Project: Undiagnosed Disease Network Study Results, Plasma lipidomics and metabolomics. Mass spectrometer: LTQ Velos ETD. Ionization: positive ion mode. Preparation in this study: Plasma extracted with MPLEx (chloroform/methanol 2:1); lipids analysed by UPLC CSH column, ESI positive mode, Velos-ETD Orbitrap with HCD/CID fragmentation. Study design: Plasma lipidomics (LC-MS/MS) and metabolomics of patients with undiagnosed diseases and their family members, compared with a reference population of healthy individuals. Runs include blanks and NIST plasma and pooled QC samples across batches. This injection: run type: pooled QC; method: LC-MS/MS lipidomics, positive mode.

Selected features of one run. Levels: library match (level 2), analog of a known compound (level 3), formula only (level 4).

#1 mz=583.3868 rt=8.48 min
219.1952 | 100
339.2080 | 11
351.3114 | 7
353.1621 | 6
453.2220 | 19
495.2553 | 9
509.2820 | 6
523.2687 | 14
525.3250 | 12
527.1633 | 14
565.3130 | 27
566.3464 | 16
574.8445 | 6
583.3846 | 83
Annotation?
Unassigned.

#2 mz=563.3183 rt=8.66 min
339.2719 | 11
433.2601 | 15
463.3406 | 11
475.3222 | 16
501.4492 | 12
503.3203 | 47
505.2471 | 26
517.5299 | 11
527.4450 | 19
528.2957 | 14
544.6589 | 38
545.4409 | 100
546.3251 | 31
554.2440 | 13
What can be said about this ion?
Unassigned.

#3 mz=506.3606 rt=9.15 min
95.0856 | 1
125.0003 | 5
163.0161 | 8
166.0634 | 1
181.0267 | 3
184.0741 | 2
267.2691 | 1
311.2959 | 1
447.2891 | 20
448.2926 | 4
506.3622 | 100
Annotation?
Lipid LPC O-18:2 (C26H52NO6P, [M+H]+), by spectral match.
Peak formulas, by exact mass: 125.0003 C2H6O4P+ | 163.0161 C5H8O4P+ | 181.0267 C5H10O5P+ | 184.0741 C5H15NO4P+ | 447.2891 C23H44O6P+ (loss of C3H9N) | 506.3622 C26H53NO6P+ precursor

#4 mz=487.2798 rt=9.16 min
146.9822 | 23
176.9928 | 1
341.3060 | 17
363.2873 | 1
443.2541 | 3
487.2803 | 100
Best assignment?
C23H45NaO7P+; most likely C23H45O7P as [M+Na]+. No structure assigned. Likely class: Glycerophospholipids.
Possible structures for C23H45O7P [M+Na]+ (probability): CCCCCCCCCCCCCCCCCC(=O)OCC(O)COP1(=O)OCCO1 (in silico) (0.19) | other (0.81)
Peak formulas, by exact mass: 146.9822 C2H5NaO4P+ | 341.3060 C21H41O3+ | 487.2803 C23H45NaO7P+ precursor

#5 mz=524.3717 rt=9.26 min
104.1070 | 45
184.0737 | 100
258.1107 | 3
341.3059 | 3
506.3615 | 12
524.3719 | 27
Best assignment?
Lipid: LPC 18:0 (C26H54NO7P, [M+H]+).
Peak formulas, by exact mass: 104.1070 C5H14NO+ | 184.0737 C5H15NO4P+ | 506.3615 C26H53NO6P+ (loss of H2O) | 524.3719 C26H55NO7P+ precursor

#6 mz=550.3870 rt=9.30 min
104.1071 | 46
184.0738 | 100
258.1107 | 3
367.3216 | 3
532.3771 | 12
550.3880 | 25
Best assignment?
Lipid: LPC 20:1 (C28H56NO7P, [M+H]+).
Peak formulas, by exact mass: 104.1071 C5H14NO+ | 184.0738 C5H15NO4P+ | 532.3771 C28H55NO6P+ (loss of H2O) | 550.3880 C28H57NO7P+ precursor

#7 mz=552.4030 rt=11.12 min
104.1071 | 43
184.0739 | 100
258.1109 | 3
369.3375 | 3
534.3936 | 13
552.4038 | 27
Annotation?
Level 3: LPC 20:0 | C28H58NO7P | [M+H]+.
Peak formulas, by exact mass: 104.1071 C5H14NO+ | 184.0739 C5H15NO4P+ | 534.3936 C28H57NO6P+ (loss of H2O) | 552.4038 C28H59NO7P+ precursor

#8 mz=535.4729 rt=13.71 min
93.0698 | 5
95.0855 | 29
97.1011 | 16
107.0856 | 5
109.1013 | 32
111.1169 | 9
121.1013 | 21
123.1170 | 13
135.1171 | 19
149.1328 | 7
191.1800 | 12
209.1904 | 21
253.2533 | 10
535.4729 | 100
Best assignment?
The ion is C34H63O4+. Likely class: Glycerolipids.
Peak formulas, by exact mass: 93.0698 C7H9+ | 95.0855 C7H11+ | 97.1011 C7H13+ | 107.0856 C8H11+ | 109.1013 C8H13+ | 111.1169 C8H15+ | 121.1013 C9H13+ | 123.1170 C9H15+ | 135.1171 C10H15+ | 149.1328 C11H17+ | 191.1800 C14H23+ | 209.1904 C14H25O+ | 253.2533 C17H33O+ | 535.4729 C34H63O4+ precursor

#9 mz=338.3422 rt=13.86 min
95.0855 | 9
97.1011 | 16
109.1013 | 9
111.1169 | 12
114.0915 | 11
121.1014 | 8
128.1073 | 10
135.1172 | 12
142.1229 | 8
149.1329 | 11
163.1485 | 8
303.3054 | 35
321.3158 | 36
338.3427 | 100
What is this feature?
FA 22:1 amide, C22H43NO, [M+H]+ (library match).
Peak formulas, by exact mass: 97.1011 C7H13+ | 109.1013 C8H13+ | 111.1169 C8H15+ | 114.0915 C6H12NO+ | 121.1014 C9H13+ | 128.1073 C7H14NO+ | 135.1172 C10H15+ | 142.1229 C8H16NO+ | 149.1329 C11H17+ | 163.1485 C12H19+ | 303.3054 C22H39+ (loss of H2O + NH3) | 321.3158 C22H41O+ (loss of NH3) | 338.3427 C22H44NO+ precursor

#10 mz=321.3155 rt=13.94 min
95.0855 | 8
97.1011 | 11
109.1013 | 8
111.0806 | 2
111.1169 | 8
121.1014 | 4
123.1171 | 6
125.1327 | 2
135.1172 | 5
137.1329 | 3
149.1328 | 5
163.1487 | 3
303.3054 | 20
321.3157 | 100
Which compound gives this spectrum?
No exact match. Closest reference: Lactobacillic acid, CCCCCCC1CC1CCCCCCCCCC(=O)O ([M+H-H2O]+ 279.2682), shifted by +42.0470 (+C3H6). That gives C22H41O+.
Peak formulas, by exact mass: 95.0855 C7H11+ | 97.1011 C7H13+ | 109.1013 C8H13+ | 111.0806 C7H11O+ | 111.1169 C8H15+ | 121.1014 C9H13+ | 123.1171 C9H15+ | 125.1327 C9H17+ | 135.1172 C10H15+ | 137.1329 C10H17+ | 149.1328 C11H17+ | 163.1487 C12H19+ | 303.3054 C22H39+ (loss of H2O) | 321.3157 C22H41O+ precursor

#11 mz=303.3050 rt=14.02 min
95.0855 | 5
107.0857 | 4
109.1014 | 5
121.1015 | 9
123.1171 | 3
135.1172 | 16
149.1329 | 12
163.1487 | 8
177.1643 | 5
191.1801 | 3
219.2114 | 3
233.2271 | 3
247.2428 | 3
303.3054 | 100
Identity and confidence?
The ion is C22H39+. May be an in-source fragment.
Peak formulas, by exact mass: 95.0855 C7H11+ | 107.0857 C8H11+ | 109.1014 C8H13+ | 121.1015 C9H13+ | 123.1171 C9H15+ | 135.1172 C10H15+ | 149.1329 C11H17+ | 163.1487 C12H19+ | 177.1643 C13H21+ | 191.1801 C14H23+ | 219.2114 C16H27+ (loss of C6H12) | 233.2271 C17H29+ (loss of C5H10) | 247.2428 C18H31+ (loss of C4H8) | 303.3054 C22H39+ precursor

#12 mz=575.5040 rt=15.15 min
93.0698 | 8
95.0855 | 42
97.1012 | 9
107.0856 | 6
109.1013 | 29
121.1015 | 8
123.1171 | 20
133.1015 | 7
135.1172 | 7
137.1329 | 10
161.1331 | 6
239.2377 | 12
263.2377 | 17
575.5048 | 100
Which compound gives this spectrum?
The ion is C37H67O4+. Likely class: Glycerolipids.
Peak formulas, by exact mass: 93.0698 C7H9+ | 95.0855 C7H11+ | 97.1012 C7H13+ | 107.0856 C8H11+ | 109.1013 C8H13+ | 121.1015 C9H13+ | 123.1171 C9H15+ | 133.1015 C10H13+ | 135.1172 C10H15+ | 137.1329 C10H17+ | 161.1331 C12H17+ | 239.2377 C16H31O+ | 263.2377 C18H31O+ | 575.5048 C37H67O4+ precursor

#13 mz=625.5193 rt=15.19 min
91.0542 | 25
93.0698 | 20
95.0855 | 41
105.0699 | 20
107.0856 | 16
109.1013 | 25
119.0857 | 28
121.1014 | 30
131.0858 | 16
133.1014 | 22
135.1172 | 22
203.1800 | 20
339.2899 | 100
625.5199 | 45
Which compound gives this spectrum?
C41H69O4+; most likely C41H70O5 as [M+H-H2O]+. No structure assigned. Likely class: Glycerolipids.
Peak formulas, by exact mass: 91.0542 C7H7+ | 93.0698 C7H9+ | 95.0855 C7H11+ | 105.0699 C8H9+ | 107.0856 C8H11+ | 109.1013 C8H13+ | 119.0857 C9H11+ | 121.1014 C9H13+ | 131.0858 C10H11+ | 133.1014 C10H13+ | 135.1172 C10H15+ | 203.1800 C15H23+ | 339.2899 C21H39O3+ | 625.5199 C41H69O4+ precursor

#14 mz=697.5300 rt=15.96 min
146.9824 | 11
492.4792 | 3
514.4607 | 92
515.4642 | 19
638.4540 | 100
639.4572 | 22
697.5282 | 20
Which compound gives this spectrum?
C37H75N2NaO6P+; most likely C37H75N2O6P as [M+Na]+. No structure assigned. Likely class: Sphingolipids.
Peak formulas, by exact mass: 146.9824 C2H5NaO4P+ | 638.4540 C34H66NNaO6P+ (loss of C3H9N) | 697.5282 C37H75N2NaO6P+ precursor

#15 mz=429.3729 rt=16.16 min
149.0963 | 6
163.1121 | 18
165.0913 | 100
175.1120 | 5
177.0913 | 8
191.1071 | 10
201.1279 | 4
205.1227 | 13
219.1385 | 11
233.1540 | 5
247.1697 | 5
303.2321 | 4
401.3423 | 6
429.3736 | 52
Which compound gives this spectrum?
The ion is C29H49O2+. Likely class: Prenol lipids.
Peak formulas, by exact mass: 149.0963 C10H13O+ | 163.1121 C11H15O+ | 165.0913 C10H13O2+ | 175.1120 C12H15O+ | 177.0913 C11H13O2+ | 191.1071 C12H15O2+ | 205.1227 C13H17O2+ | 219.1385 C14H19O2+ | 233.1540 C15H21O2+ | 247.1697 C16H23O2+ | 303.2321 C20H31O2+ | 401.3423 C27H45O2+ (loss of C2H4) | 429.3736 C29H49O2+ precursor

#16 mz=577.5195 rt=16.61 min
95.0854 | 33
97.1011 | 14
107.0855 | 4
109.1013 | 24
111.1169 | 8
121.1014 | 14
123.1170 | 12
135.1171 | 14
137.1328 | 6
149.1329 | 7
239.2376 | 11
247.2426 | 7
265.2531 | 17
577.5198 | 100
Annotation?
The ion is C37H69O4+. Likely class: Glycerolipids.
Peak formulas, by exact mass: 95.0854 C7H11+ | 97.1011 C7H13+ | 107.0855 C8H11+ | 109.1013 C8H13+ | 111.1169 C8H15+ | 121.1014 C9H13+ | 123.1170 C9H15+ | 135.1171 C10H15+ | 137.1328 C10H17+ | 149.1329 C11H17+ | 239.2376 C16H31O+ | 247.2426 C18H31+ | 265.2531 C18H33O+ | 577.5198 C37H69O4+ precursor

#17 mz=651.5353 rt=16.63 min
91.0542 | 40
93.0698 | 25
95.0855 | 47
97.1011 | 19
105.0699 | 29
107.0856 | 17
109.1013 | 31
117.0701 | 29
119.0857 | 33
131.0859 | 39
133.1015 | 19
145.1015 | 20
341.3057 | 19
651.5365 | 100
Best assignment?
C43H71O4+; most likely C43H72O5 as [M+H-H2O]+. No structure assigned. Likely class: Glycerolipids.
Peak formulas, by exact mass: 91.0542 C7H7+ | 93.0698 C7H9+ | 95.0855 C7H11+ | 97.1011 C7H13+ | 105.0699 C8H9+ | 107.0856 C8H11+ | 109.1013 C8H13+ | 117.0701 C9H9+ | 119.0857 C9H11+ | 131.0859 C10H11+ | 133.1015 C10H13+ | 145.1015 C11H13+ | 341.3057 C21H41O3+ | 651.5365 C43H71O4+ precursor

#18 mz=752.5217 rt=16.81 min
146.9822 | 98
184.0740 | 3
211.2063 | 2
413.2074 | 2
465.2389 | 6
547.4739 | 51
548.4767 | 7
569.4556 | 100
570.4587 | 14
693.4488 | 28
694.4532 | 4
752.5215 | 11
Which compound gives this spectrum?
C40H76NNaO8P+; most likely C40H76NO8P as [M+Na]+. No structure assigned. Likely class: Glycerophospholipids.
Peak formulas, by exact mass: 146.9822 C2H5NaO4P+ | 465.2389 C23H39NaO6P+ | 547.4739 C35H63O4+ | 693.4488 C37H67NaO8P+ (loss of C3H9N) | 752.5215 C40H76NNaO8P+ precursor

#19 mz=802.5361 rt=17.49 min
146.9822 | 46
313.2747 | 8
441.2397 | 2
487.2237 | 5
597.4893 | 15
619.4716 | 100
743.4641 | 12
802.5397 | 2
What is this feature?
C44H78NNaO8P+; most likely C44H78NO8P as [M+Na]+. No structure assigned.
Peak formulas, by exact mass: 146.9822 C2H5NaO4P+ | 313.2747 C19H37O3+ | 487.2237 C25H37NaO6P+ | 743.4641 C41H69NaO8P+ (loss of C3H9N) | 802.5397 C44H78NNaO8P+ precursor

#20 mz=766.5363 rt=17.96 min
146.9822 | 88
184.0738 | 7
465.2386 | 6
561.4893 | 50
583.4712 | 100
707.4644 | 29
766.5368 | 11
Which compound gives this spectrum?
C41H78NNaO8P+; most likely C41H78NO8P as [M+Na]+. No structure assigned. Likely class: Glycerophospholipids.
Peak formulas, by exact mass: 146.9822 C2H5NaO4P+ | 465.2386 C23H39NaO6P+ | 561.4893 C36H65O4+ | 707.4644 C38H69NaO8P+ (loss of C3H9N) | 766.5368 C41H78NNaO8P+ precursor
